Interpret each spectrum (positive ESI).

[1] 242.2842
[85.101, 227] [C6H13+] [112.113, 25] [120.081, 51] [144.083, 54] [242.284, 1000] [C16H36N+ precursor]
Annotation?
Composition C16H36N+; not identified further. Likely class: Organonitrogen compounds. Eluted at 272 s.

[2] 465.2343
[86.059, 361] [C4H8NO+] [86.095, 49] [C5H12N+] [91.054, 40] [119.049, 53] [C8H7O+] [120.081, 69] [132.101, 44] [C6H14NO2+] [136.075, 334] [C8H10NO+] [137.079, 32] [143.081, 192] [C6H11N2O2+] [143.118, 41] [C7H15N2O+] [147.043, 23] [171.074, 119] [172.076, 22] [189.087, 28] [189.124, 78] [C8H17N2O3+] [249.125, 99] [277.116, 176] [C14H17N2O4+] [284.161, 26] [302.171, 1000] [303.174, 119] [334.140, 52] [352.148, 27] [465.234, 690] [C22H33N4O7+ precursor]
What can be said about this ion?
Likely formula C22H32N4O7 ([M+H]+, ion C22H33N4O7+). Likely class: Carboxylic acids and derivatives. Eluted at 145 s.

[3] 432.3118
[76.039, 213] [C2H6NO2+] [84.080, 76] [C5H10N+] [95.086, 162] [C7H11+] [119.088, 95] [121.100, 175] [C9H13+] [129.106, 69] [130.062, 105] [135.115, 166] [C10H15+] [147.114, 147] [149.130, 130] [159.120, 152] [160.118, 67] [163.120, 69] [166.087, 88] [167.066, 67] [175.147, 126] [C13H19+] [177.126, 141] [C12H17O+] [186.132, 80] [187.148, 65] [C14H19+] [188.144, 154] [C13H18N+] [189.128, 88] [C13H17O+] [189.157, 65] [201.162, 183] [C15H21+] [213.166, 65] [215.176, 76] [232.133, 109] [C14H18NO2+] [319.240, 76] [C24H31+] [321.261, 114] [332.221, 76] [C20H30NO3+] [339.271, 400] [340.274, 72] [345.015, 78] [414.298, 1000] [C26H40NO3+] [415.300, 267] [416.310, 69] [432.306, 99] [C26H42NO4+ precursor]
What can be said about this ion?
Composition C26H42NO4+; not identified further. Eluted at 195 s.

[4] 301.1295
[86.096, 190] [C5H12N+] [98.059, 63] [112.085, 52] [116.067, 78] [127.088, 50] [128.068, 144] [130.064, 1000] [C9H8N+] [131.067, 81] [136.074, 50] [141.103, 85] [C7H13N2O+] [142.057, 74] [142.105, 54] [143.080, 72] [C6H11N2O2+] [143.118, 111] [155.043, 78] [157.078, 91] [163.122, 83] [166.081, 59] [169.076, 126] [C11H9N2+] [169.094, 135] [171.087, 54] [C6H11N4O2+] [175.981, 74] [183.148, 70] [187.084, 54] [187.109, 68] [203.150, 61] [207.116, 54] [242.093, 250] [243.099, 76] [259.142, 68] [261.122, 514] [C14H17N2O3+] [270.147, 50] [280.091, 157] [284.104, 693] [C15H14N3O3+] [285.097, 68] [C14H13N4O3+] [301.131, 61] [C15H17N4O3+ precursor]
What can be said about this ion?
Tentative composition C15H17N4O3+. Eluted at 88 s.

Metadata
Source given for the study: Homo sapiens
Acquired on: maXis
Preparation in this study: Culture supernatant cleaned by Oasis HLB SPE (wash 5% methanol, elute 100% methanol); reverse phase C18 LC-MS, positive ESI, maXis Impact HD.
Extract: SPE, 100% methanol elution
Material: culture supernatant
Setting: anaerobic
Strain: Lactobacillus gasseri EX336960VC15
Method: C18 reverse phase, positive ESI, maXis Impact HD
Medium: brain heart infusion broth
Title: HMP cultures full set
MassIVE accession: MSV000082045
